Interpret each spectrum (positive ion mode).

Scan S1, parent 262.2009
[248.1593,85.6%];[239.1541,92.3%];[230.1488,19.7%];[227.1637,100.0%] = C13H23O3+ (loss of H2O + NH3);[209.1533,54.2%] = C13H21O2+ (loss of 2 H2O + NH3);[191.1427,15.4%] = C13H19O+ (loss of H9NO3);[151.1115,19.5%] = C10H15O+;[127.1115,65.5%] = C8H15O+;[109.1010,43.7%] = C8H13+;[100.1119,17.8%]
What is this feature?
Likely formula C13H24O4 ([M+NH4]+, ion C13H28NO4+). Elutes at 3.2 min.

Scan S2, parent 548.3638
[548.3639,20.1%] = C24H54NO12+ (precursor);[504.3099,3.3%];[503.3058,24.2%] = C22H47O12+ (loss of C2H7N);[283.1748,3.5%];[221.1380,5.1%] = C10H21O5+;[177.1119,30.1%] = C8H17O4+;[133.0858,79.0%] = C6H13O3+;[131.0702,4.1%] = C6H11O3+;[89.0596,100.0%] = C4H9O2+;[87.0440,9.1%] = C4H7O2+
Which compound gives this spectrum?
Likely formula C24H50O12 ([M+NH4]+, ion C24H54NO12+). Elutes at 3.1 min.
Structure candidates for C24H50O12 [M+NH4]+, most likely first: 0.13 CCOCCOCCOCCOCCOCCOCCOCCOCCOCCOCCOCCO (in silico); 0.87 other

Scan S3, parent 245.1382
[245.1379,89.1%] = C12H21O5+ (precursor);[227.1274,30.8%] = C12H19O4+ (loss of H2O);[189.1119,92.7%] = C9H17O4+ (loss of C3H4O);[171.1012,15.0%] = C9H15O3+ (loss of C3H6O2);[125.0959,100.0%] = C8H13O+;[107.0854,19.4%] = C8H11+;[97.1011,74.2%] = C7H13+;[83.0854,22.6%] = C6H11+;[57.0337,12.3%] = C3H5O+;[55.0545,13.6%] = C4H7+
Annotation?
Ion formula C12H21O5+; adduct and structure open. Elutes at 3.3 min.

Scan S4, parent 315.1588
[279.1377,18.4%] = C19H19O2+ (loss of 2 H2O);[269.1358,3.5%];[237.0908,4.6%] = C16H13O2+ (loss of C3H10O2);[225.0909,5.9%] = C15H13O2+ (loss of C4H10O2);[211.0752,12.5%] = C14H11O2+;[153.0181,3.1%];[151.0390,2.4%];[150.0630,6.5%];[149.0596,100.0%] = C9H9O2+;[105.0334,14.8%] = C7H5O+
Annotation?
Ion formula C19H23O4+; adduct and structure open. Elutes at 3.1 min.

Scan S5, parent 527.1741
[527.1729,100.0%] = C22H32NaO13+ (precursor);[395.1299,1.8%] = C17H24NaO9+;[318.0887,2.6%];[317.0839,41.1%] = C11H18NaO9+;[233.0784,5.7%] = C11H14NaO4+;[229.0682,1.9%] = C8H14NaO6+;[185.0419,0.8%];[177.0521,0.8%];[140.0680,2.3%];[137.0600,0.7%]
Best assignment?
Likely formula C22H32O13 ([M+Na]+, ion C22H32NaO13+). Class: Organooxygen compounds. Elutes at 2.9 min.
Structure candidates for C22H32O13 [M+Na]+, most likely first: 0.15 CCC(=O)c1cc(OC)c(OC2OC(COC3OCC(O)(CO)C3O)C(O)C(O)C2O)c(OC)c1 (in silico); 0.04 COc1cc(C=CCO)cc(OC)c1OC1OC(COC2OCC(O)(CO)C2O)C(O)C(O)C1O; 0.03 CCC(=O)c1cc(OC)c(OC2OC(COC3(O)COCC3(O)CO)C(O)C(O)C2O)c(OC)c1 (in silico); 0.78 other

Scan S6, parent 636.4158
[636.4160,19.1%] = C28H62NO14+ (precursor);[591.3583,13.4%] = C26H55O14+ (loss of C2H7N);[221.1382,4.8%] = C10H21O5+;[177.1120,28.4%] = C8H17O4+;[175.0964,3.2%];[133.0858,71.9%] = C6H13O3+;[131.0702,5.0%] = C6H11O3+;[107.0703,3.3%];[89.0596,100.0%] = C4H9O2+;[87.0440,12.8%] = C4H7O2+
What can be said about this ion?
Likely formula C28H58O14 ([M+NH4]+, ion C28H62NO14+). Elutes at 3.3 min.
Structure candidates for C28H58O14 [M+NH4]+, most likely first: 0.19 CCOCCOCCOCCOCCOCCOCCOCCOCCOCCOCCOCCOCCOCCO; 0.13 OCCOCCOCCOCCOCCOCCOCCCCOCCOCCOCCOCCOCCOCCO (in silico); 0.68 other

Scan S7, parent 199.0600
[181.0494,6.2%] = C9H9O4+ (loss of H2O);[176.0132,11.3%];[158.0027,11.8%];[155.0701,32.1%] = C8H11O3+ (loss of CO2);[146.9611,7.3%];[140.0466,100.0%] = C7H8O3+•;[125.0024,21.1%];[123.0439,20.5%] = C7H7O2+ (loss of C2H4O3);[106.9918,6.2%];[95.0490,19.4%] = C6H7O+
What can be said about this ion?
Likely formula C9H10O5 ([M+H]+, ion C9H11O5+). Elutes at 3.2 min.
Structure candidates for C9H10O5 [M+H]+, most likely first: 0.30 Syringic acid, COc1cc(C(=O)O)cc(OC)c1O; 0.24 3-Hydroxy-4,5-dimethoxybenzoic acid, COc1cc(C(=O)O)cc(O)c1OC; 0.46 other

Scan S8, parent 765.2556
[765.2557,100.0%] = C34H46NaO18+ (precursor);[604.2070,10.7%];[603.2041,47.8%] = C28H36NaO13+;[602.1944,5.6%];[601.1910,4.4%];[449.1409,3.0%] = C20H26NaO10+;[441.1517,7.6%] = C22H26NaO8+;[440.1446,5.0%] = C22H25NaO8+•;[185.0418,6.8%] = C6H10NaO5+;[181.0497,5.7%]
Annotation?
[M+Na]+ of Eleutheroside E (C34H46O18); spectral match. C1OC(c2cc(OC)c(OC3OC(CO)C(O)C(O)C3O)c(OC)c2)C2COC(c3cc(OC)c(OC4OC(CO)C(O)C(O)C4O)c(OC)c3)C12 Regioisomers cannot be ruled out by MS2. Elutes at 3.1 min.

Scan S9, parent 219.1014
[219.1012,100.0%] = C13H15O3+ (precursor);[201.0909,25.9%] = C13H13O2+ (loss of H2O);[189.0908,64.8%] = C12H13O2+ (loss of CH2O);[174.0673,18.9%] = C11H10O2+•;[173.1171,45.3%];[159.0802,19.0%] = C11H11O+ (loss of C2H4O2);[157.0646,9.4%] = C11H9O+ (loss of C2H6O2);[155.1064,11.3%];[131.0854,13.0%] = C10H11+ (loss of C3H4O3);[109.1011,21.4%]
What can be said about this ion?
Ion formula C13H15O3+; adduct and structure open. Elutes at 3.2 min.

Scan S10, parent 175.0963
[175.0963,52.3%] = C8H15O4+ (precursor);[158.0028,12.8%];[157.0858,17.4%] = C8H13O3+ (loss of H2O);[129.0910,12.4%] = C7H13O2+ (loss of CH2O2);[125.0024,42.2%];[111.0804,56.2%] = C7H11O+ (loss of CH2O2 + H2O);[87.0440,12.9%] = C4H7O2+ (loss of C4H8O2);[83.0854,100.0%] = C6H11+ (loss of C2H4O4);[69.0699,15.1%] = C5H9+;[55.0545,13.6%] = C4H7+
What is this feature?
Likely formula C8H14O4 ([M+H]+, ion C8H15O4+). Elutes at 2.9 min.

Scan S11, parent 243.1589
[143.1065,18.9%] = C8H15O2+;[141.1146,8.7%];[125.0960,21.7%] = C8H13O+;[114.0912,13.8%];[107.0854,15.7%] = C8H11+;[99.0440,15.1%] = C5H7O2+;[97.1011,7.7%] = C7H13+;[85.0647,11.3%] = C5H9O+;[71.0491,18.6%] = C4H7O+;[59.0494,100.0%] = C3H7O+
Which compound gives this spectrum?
Ion formula C13H23O4+; adduct and structure open. Elutes at 3.2 min.

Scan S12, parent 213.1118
[213.1123,100.0%] = C11H17O4+ (precursor);[195.0913,14.3%];[175.0965,24.6%] = C8H15O4+ (loss of C3H2);[167.0700,39.7%] = C9H11O3+ (loss of C2H6O);[163.0752,16.3%] = C10H11O2+ (loss of CH6O2);[157.0857,13.6%] = C8H13O3+ (loss of C3H4O);[149.9402,20.1%];[111.0803,22.1%] = C7H11O+;[95.0854,13.9%] = C7H11+;[83.0854,29.5%] = C6H11+
What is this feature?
Ion formula C11H17O4+; adduct and structure open. Elutes at 2.9 min.

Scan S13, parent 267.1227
[250.1153,8.2%];[249.1456,4.9%];[249.1119,100.0%] = C14H17O4+ (loss of H2O);[231.1014,5.2%] = C14H15O3+ (loss of 2 H2O);[219.1014,4.8%] = C13H15O3+ (loss of CH4O2);[204.0780,5.6%];[189.0909,6.9%] = C12H13O2+ (loss of C2H6O3);[187.0752,13.5%] = C12H11O2+ (loss of C2H8O3);[159.0803,13.2%] = C11H11O+;[131.0854,5.5%] = C10H11+
Annotation?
Likely formula C14H18O5 ([M+H]+, ion C14H19O5+). Elutes at 3.0 min.

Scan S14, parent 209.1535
[209.1529,81.2%] = C13H21O2+ (precursor);[185.9872,58.6%];[177.0544,66.7%];[153.0908,59.3%] = C9H13O2+ (loss of C4H8);[151.1116,91.0%] = C10H15O+ (loss of C3H6O);[133.1009,81.9%] = C10H13+ (loss of C3H8O2);[123.0803,64.4%] = C8H11O+ (loss of C5H10O);[99.0803,63.7%] = C6H11O+;[99.0440,100.0%] = C5H7O2+;[71.0491,82.9%] = C4H7O+
Which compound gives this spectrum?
Ion formula C13H21O2+; adduct and structure open. Elutes at 2.8 min.

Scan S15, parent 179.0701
[179.0703,92.3%] = C10H11O3+ (precursor);[161.0595,62.8%] = C10H9O2+ (loss of H2O);[148.0471,6.8%];[147.0439,100.0%] = C9H7O2+ coumaroyl acylium;[133.0647,18.3%] = C9H9O+ (loss of CH2O2);[119.0491,22.6%] = C8H7O+ (loss of C2H4O2);[105.0698,10.6%] = C8H9+ (loss of C2H2O3);[91.0541,5.1%] = C7H7+ benzyl/tropylium;[56.9650,6.7%];[55.0181,25.3%] = C3H3O+
Which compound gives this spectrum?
[M+H]+ of Coniferyl aldehyde (C10H10O3); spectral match. COc1cc(C=CC=O)ccc1O A positional isomer or stereoisomer could give the same spectrum. Elutes at 3.3 min.

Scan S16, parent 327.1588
[327.1585,17.2%] = C20H23O4+ (precursor);[295.1326,18.8%] = C19H19O3+ (loss of CH4O);[163.0752,80.6%] = C10H11O2+;[151.0752,16.5%] = C9H11O2+;[145.0647,7.6%] = C10H9O+;[137.0596,100.0%] = C8H9O2+;[135.0804,7.1%] = C9H11O+;[133.0647,43.7%] = C9H9O+;[131.0491,12.8%] = C9H7O+;[121.0647,6.6%] = C8H9O+
Annotation?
Ion formula C20H23O4+; adduct and structure open. Elutes at 3.4 min.

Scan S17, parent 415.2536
[415.2534,3.0%] = C18H39O10+ (precursor);[177.1120,13.5%] = C8H17O4+;[134.0892,2.3%];[133.0858,56.7%] = C6H13O3+;[117.0546,2.8%];[107.0702,3.3%] = C4H11O3+;[99.0440,6.7%];[90.0630,2.7%];[89.0596,100.0%] = C4H9O2+;[87.0440,6.2%] = C4H7O2+
Annotation?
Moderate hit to Nonaethylene glycol, OCCOCCOCCOCCOCCOCCOCCOCCOCCO; C18H38O10 as [M+H]+. The formula is firmer than the structure. Elutes at 2.8 min.

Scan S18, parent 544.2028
[343.1018,5.6%] = C15H19O9+;[325.0906,8.9%] = C15H17O8+;[199.0600,9.2%] = C9H11O5+;[182.0528,5.3%];[181.0494,100.0%] = C9H9O4+;[167.0701,49.5%] = C9H11O3+;[133.0860,3.8%];[89.0596,8.0%] = C4H9O2+;[87.0441,3.5%];[86.0599,3.5%]
Best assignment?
Likely formula C24H30O13 ([M+NH4]+, ion C24H34NO13+). Elutes at 3.1 min.
Structure candidates for C24H30O13 [M+NH4]+, most likely first: 0.18 COc1cc(C(=O)OCC2OC(Oc3c(OC)cc(CO)cc3OC)C(O)C(O)C2O)cc(OC)c1O (in silico); 0.03 COc1cc(COC2OC(COC(=O)c3cc(OC)c(O)c(OC)c3)C(O)C(O)C2O)cc(OC)c1O (in silico); 0.79 other

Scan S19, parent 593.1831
[593.1824,100.0%] = C26H34NaO14+ (precursor);[365.0838,6.2%] = C15H18NaO9+;[251.0888,10.4%] = C11H16NaO5+;[250.0809,11.2%] = C11H15NaO5+•;[235.0576,1.5%] = C10H12NaO5+;[220.0333,1.3%];[189.0522,9.0%] = C9H10NaO3+;[137.0597,13.0%] = C8H9O2+;[123.0439,1.8%] = C7H7O2+;[89.0597,1.6%] = C4H9O2+
Annotation?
Likely formula C26H34O14 ([M+Na]+, ion C26H34NaO14+). Elutes at 3.0 min.
Structure candidates for C26H34O14 [M+Na]+, most likely first: 0.15 COc1cc(C(=O)OCC2OC(Oc3c(OC)cc(CC(O)CO)cc3OC)C(O)C(O)C2O)cc(OC)c1O (in silico); 0.85 other

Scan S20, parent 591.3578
[221.1384,2.0%] = C10H21O5+ from *CCOCCOCCOCCOCCO;[177.1120,15.1%] = C8H17O4+ from *CCOCCOCCOCCO;[133.0858,57.5%] = C6H13O3+ from *CCOCCOCCO;[131.0702,4.1%] = C6H11O3+;[130.0862,2.3%];[107.0702,3.2%];[99.0441,2.8%];[89.0596,100.0%] = C4H9O2+ from *CCOCCO;[87.0440,13.4%] = C4H7O2+;[73.0648,2.0%]
What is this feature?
C26H54O14, seen as [M+H]+. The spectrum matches HO-PEG13-OH, O(CCOCCOCCO)CCOCCOCCOCCOCCOCCOCCOCCOCCOCCO (MSI level 2). A positional isomer or stereoisomer could give the same spectrum. Elutes at 3.3 min.

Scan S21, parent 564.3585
[547.3320,10.3%] = C24H51O13+ (loss of NH3);[283.1747,2.1%];[221.1381,3.5%] = C10H21O5+ from *CCOCCOCCOCCOCCO;[177.1119,19.7%] = C8H17O4+ from *CCOCCOCCOCCO;[133.0858,62.0%] = C6H13O3+ from *CCOCCOCCO;[131.0702,3.6%] = C6H11O3+;[107.0702,2.7%];[90.0629,2.1%];[89.0596,100.0%] = C4H9O2+ from *CCOCCO;[87.0440,10.7%] = C4H7O2+
Which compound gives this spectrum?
[M+NH4]+, C24H50O13, C(COCCOCCOCCOCCO)OCCOCCOCCOCCOCCOCCOCCO, dodecaethylene glycol [level 2] A positional isomer or stereoisomer could give the same spectrum. Elutes at 3.2 min.

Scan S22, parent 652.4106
[635.3840,6.1%];[221.1381,3.5%] = C10H21O5+;[177.1120,19.0%] = C8H17O4+;[175.0964,2.7%] = C8H15O4+;[133.0858,60.8%] = C6H13O3+;[131.0702,4.3%] = C6H11O3+;[90.0629,2.0%];[89.0596,100.0%] = C4H9O2+;[87.0440,13.6%] = C4H7O2+;[73.0647,2.2%] = C4H9O+
What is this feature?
C28H58O15, [M+NH4]+: HO-PEG14-OH or an isomer (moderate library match). OCCOCCOCCOCCOCCOCCOCCOCCOCCOCCOCCOCCOCCOCCO. Elutes at 3.4 min.

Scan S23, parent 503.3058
[503.3098,2.0%] = C22H47O12+ (precursor);[177.1120,14.9%] = C8H17O4+ from *CCOCCOCCOCCO;[133.0858,55.9%] = C6H13O3+ from *CCOCCOCCO;[131.0703,2.8%] = C6H11O3+;[117.0545,1.9%];[107.0702,2.9%] = C4H11O3+ from *OCCOCCO;[99.0440,3.7%];[90.0629,2.3%];[89.0596,100.0%] = C4H9O2+ from *CCOCCO;[87.0440,9.2%] = C4H7O2+
What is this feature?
[M+H]+, C22H46O12, OCCOCCOCCOCCOCCOCCOCCOCCOCCOCCOCCO, undecaethylene glycol [level 2] Isomers are not excluded. Elutes at 3.1 min.

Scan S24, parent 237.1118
[237.1115,35.8%] = C13H17O4+ (precursor);[219.1012,100.0%] = C13H15O3+ (loss of H2O);[207.1014,14.8%] = C12H15O3+ (loss of CH2O);[189.0908,17.2%] = C12H13O2+ (loss of CH4O2);[187.0752,36.3%] = C12H11O2+ (loss of CH6O2);[175.0754,10.3%] = C11H11O2+ (loss of C2H6O2);[159.0803,30.4%] = C11H11O+ (loss of C2H6O3);[131.0855,17.3%] = C10H11+;[120.0807,9.7%];[109.0648,9.2%] = C7H9O+
Identity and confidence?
Likely formula C13H16O4 ([M+H]+, ion C13H17O4+). Elutes at 3.1 min.

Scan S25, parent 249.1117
[249.1117,100.0%] = C14H17O4+ (precursor);[231.1015,7.8%] = C14H15O3+ (loss of H2O);[204.0782,6.5%] = C12H12O3+•;[189.0909,8.0%] = C12H13O2+ (loss of C2H4O2);[187.0752,13.0%] = C12H11O2+ (loss of C2H6O2);[161.0959,5.2%] = C11H13O+ (loss of C3H4O3);[159.0803,16.5%] = C11H11O+ (loss of C3H6O3);[131.0855,6.7%] = C10H11+;[87.0440,21.0%] = C4H7O2+;[73.0648,18.5%] = C4H9O+
Identity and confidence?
Ion formula C14H17O4+; adduct and structure open. Elutes at 3.3 min.

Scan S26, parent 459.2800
[177.1120,15.4%] = C8H17O4+;[134.0892,2.2%];[133.0858,56.9%] = C6H13O3+;[131.0702,2.2%] = C6H11O3+;[107.0702,3.1%] = C4H11O3+;[103.0389,2.6%];[99.0440,4.4%];[90.0629,2.7%];[89.0596,100.0%] = C4H9O2+;[87.0440,7.3%] = C4H7O2+
Which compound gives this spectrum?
[M+H]+ of C20H42O11. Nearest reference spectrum decaethylene glycol, OCCOCCOCCOCCOCCOCCOCCOCCOCCOCCO; the fit is partial, so an isomer is as likely. Elutes at 3.0 min.

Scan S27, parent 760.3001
[401.1593,11.6%] = C22H25O7+;[383.1479,10.0%] = C22H23O6+;[265.1068,34.6%] = C14H17O5+;[235.0961,22.4%] = C13H15O4+;[217.0858,27.9%] = C13H13O3+;[206.0893,8.8%];[205.0858,100.0%] = C12H13O3+;[190.0623,9.5%];[173.0596,39.4%] = C11H9O2+;[167.0702,24.0%] = C9H11O3+
Best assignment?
C34H46O18, seen as [M+NH4]+. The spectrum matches Eleutheroside E, COc1cc(C2OCC3C(c4cc(OC)c(OC5OC(CO)C(O)C(O)C5O)c(OC)c4)OCC23)cc(OC)c1OC1OC(CO)C(O)C(O)C1O (MSI level 2). A positional isomer or stereoisomer could give the same spectrum. Elutes at 3.1 min.

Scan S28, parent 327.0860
[327.0857,73.0%] = C18H15O6+ (precursor);[217.0492,11.5%] = C12H9O4+;[205.0493,20.4%] = C11H9O4+;[189.0544,14.0%] = C11H9O3+;[177.0544,16.7%] = C10H9O3+;[175.0388,100.0%] = C10H7O3+;[147.0438,12.6%] = C9H7O2+;[133.0858,13.0%];[123.0439,16.3%] = C7H7O2+;[89.0596,22.7%]
Annotation?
Ion formula C18H15O6+; adduct and structure open. Elutes at 2.9 min.

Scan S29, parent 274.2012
[274.2014,21.7%] = C14H28NO4+ (precursor);[257.1937,9.5%];[256.1904,100.0%] = C14H26NO3+ (loss of H2O);[238.1799,9.5%] = C14H24NO2+ (loss of 2 H2O);[215.1268,3.1%];[215.0699,2.9%];[202.1436,13.0%] = C10H20NO3+ (loss of C4H8O);[185.1367,2.4%];[184.1330,28.5%] = C10H18NO2+ (loss of C4H10O2);[166.1224,6.8%]
What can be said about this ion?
Ion formula C14H28NO4+; adduct and structure open. Elutes at 2.9 min.

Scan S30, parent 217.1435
[217.1429,100.0%] = C11H21O4+ (precursor);[194.9436,12.0%];[125.0960,48.1%] = C8H13O+ (loss of C3H8O3);[107.0855,28.8%] = C8H11+;[97.1012,78.0%] = C7H13+;[83.0855,28.1%] = C6H11+;[81.0699,14.3%] = C6H9+;[79.0542,21.1%] = C6H7+;[57.0338,18.4%] = C3H5O+;[55.0545,40.1%] = C4H7+
What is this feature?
Ion formula C11H21O4+; adduct and structure open. Elutes at 2.9 min.

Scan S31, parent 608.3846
[608.3854,1.9%] = C26H58NO14+ (precursor);[591.3582,6.7%];[221.1382,3.1%] = C10H21O5+ from *CCOCCOCCOCCOCCO;[177.1120,18.1%] = C8H17O4+ from *CCOCCOCCOCCO;[175.0964,2.3%];[133.0858,59.6%] = C6H13O3+ from *CCOCCOCCO;[131.0702,3.8%];[90.0629,1.9%];[89.0596,100.0%] = C4H9O2+ from *CCOCCO;[87.0440,11.7%] = C4H7O2+
What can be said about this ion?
[M+NH4]+, C26H54O14, OCCOCCOCCOCCOCCOCCOCCOCCOCCOCCOCCOCCOCCO, HO-PEG13-OH [level 2] Isomers are not excluded. Elutes at 3.3 min.

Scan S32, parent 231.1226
[231.1216,80.4%] = C11H19O5+ (precursor);[213.1116,39.1%] = C11H17O4+ (loss of H2O);[184.1693,34.8%];[175.0963,94.9%] = C8H15O4+ (loss of C3H4O);[157.0857,31.0%] = C8H13O3+ (loss of C3H6O2);[111.0803,58.4%] = C7H11O+;[83.0854,100.0%] = C6H11+;[69.0699,14.3%] = C5H9+;[57.0337,14.2%] = C3H5O+;[55.0545,14.9%] = C4H7+
What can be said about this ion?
Likely formula C11H18O5 ([M+H]+, ion C11H19O5+). Elutes at 2.9 min.
Structure candidates for C11H18O5 [M+H]+, most likely first: 0.23 8-(oxiran-2-ylmethoxy)-8-oxooctanoic acid, O=C(O)CCCCCCC(=O)OCC1CO1; 0.77 other

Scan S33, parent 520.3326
[503.3058,15.5%] = C22H47O12+ (loss of NH3);[283.1747,2.3%];[221.1381,3.6%] = C10H21O5+ from *CCOCCOCCOCCOCCO;[177.1119,21.6%] = C8H17O4+ from *CCOCCOCCOCCO;[134.0891,2.2%];[133.0858,64.8%] = C6H13O3+ from *CCOCCOCCO;[131.0702,3.3%] = C6H11O3+;[107.0701,2.5%];[89.0596,100.0%] = C4H9O2+ from *CCOCCO;[87.0440,8.7%] = C4H7O2+
Identity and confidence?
[M+NH4]+ of undecaethylene glycol (C22H46O12); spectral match. OCCOCCOCCOCCOCCOCCOCCOCCOCCOCCOCCO. Elutes at 3.1 min.

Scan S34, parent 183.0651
[183.0650,14.8%] = C9H11O4+ (precursor);[159.9688,6.0%];[155.0700,43.6%] = C8H11O3+ (loss of CO);[141.9584,3.9%];[140.0466,21.3%] = C7H8O3+•;[131.9741,7.0%];[124.0471,4.8%];[123.0439,100.0%] = C7H7O2+ (loss of C2H4O2);[113.9635,13.6%];[95.0490,47.6%] = C6H7O+ (loss of C3H4O3)
What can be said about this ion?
Syringaldehyde, C9H10O4, [M+H]+, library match (level 2). SMILES COc1cc(C=O)cc(OC)c1O Regioisomers cannot be ruled out by MS2. Elutes at 2.8 min.

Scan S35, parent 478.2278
[150.0757,15.7%] = C5H12NO4+;[149.0959,37.9%] = C10H13O+;[149.0595,31.4%] = C9H9O2+;[133.0494,85.6%] = C5H9O4+;[115.0388,100.0%] = C5H7O3+;[107.0490,63.8%] = C7H7O+;[97.0283,49.8%] = C5H5O2+;[87.0440,43.0%] = C4H7O2+;[85.0283,33.5%] = C4H5O2+;[69.0335,27.3%] = C4H5O+
Identity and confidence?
Level 2: C21H32O11 | [M+NH4]+ | C1(COC2OCC(O)(CO)C2O)OC(OC(C)CCc2ccc(O)cc2)C(O)C(O)C1O Isomers are not excluded. Elutes at 2.8 min.

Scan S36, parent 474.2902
[474.2905,31.4%] = C20H44NO11+ (precursor);[429.2324,44.8%] = C18H37O11+ (loss of C2H7N);[249.1571,17.1%];[177.1120,27.6%] = C8H17O4+;[147.0651,16.0%] = C6H11O4+;[133.0858,75.6%] = C6H13O3+;[131.0702,12.2%] = C6H11O3+;[103.0389,100.0%] = C4H7O3+;[89.0596,96.0%] = C4H9O2+;[87.0440,50.3%] = C4H7O2+
Best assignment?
Likely formula C20H40O11 ([M+NH4]+, ion C20H44NO11+). Elutes at 2.8 min.
Structure candidates for C20H40O11 [M+NH4]+, most likely first: 0.19 CCOC(=O)COCCOCCOCCOCCOCCOCCOCCOCCO (in silico); 0.81 other

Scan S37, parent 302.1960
[302.1960,36.7%] = C15H28NO5+ (precursor);[257.1938,7.7%];[256.1905,100.0%] = C14H26NO3+ (loss of CH2O2);[239.1835,2.7%];[238.1800,33.5%] = C14H24NO2+ (loss of CH2O2 + H2O);[220.1699,1.3%];[151.0388,1.7%];[137.0596,5.6%] = C8H9O2+;[72.0808,2.5%]
Which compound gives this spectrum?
Likely formula C15H27NO5 ([M+H]+, ion C15H28NO5+). Elutes at 2.9 min.

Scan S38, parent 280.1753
[245.1380,92.1%] = C12H21O5+ (loss of H2O + NH3);[228.1308,7.2%];[227.1276,100.0%] = C12H19O4+ (loss of 2 H2O + NH3);[189.1120,62.0%] = C9H17O4+ (loss of C3H9NO2);[171.1012,9.0%] = C9H15O3+;[149.0232,13.8%];[125.0960,45.0%] = C8H13O+;[107.0854,9.0%] = C8H11+;[97.1011,22.0%] = C7H13+;[83.0854,6.9%] = C6H11+
Which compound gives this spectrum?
Likely formula C12H22O6 ([M+NH4]+, ion C12H26NO6+). Elutes at 3.4 min.

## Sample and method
Source given for the study: built environment
MS platform: Q Exactive
Study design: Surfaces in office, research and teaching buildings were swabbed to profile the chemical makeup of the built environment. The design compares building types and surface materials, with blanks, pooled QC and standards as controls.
Extract: 50% ethanol
Setting: office building
Surface location: floor_addIfOfficeOrLab
Method: C18 positive ESI Q Exactive Plus
Material: vinyl surface swab
Data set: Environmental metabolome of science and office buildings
Tags: built environment
Accession: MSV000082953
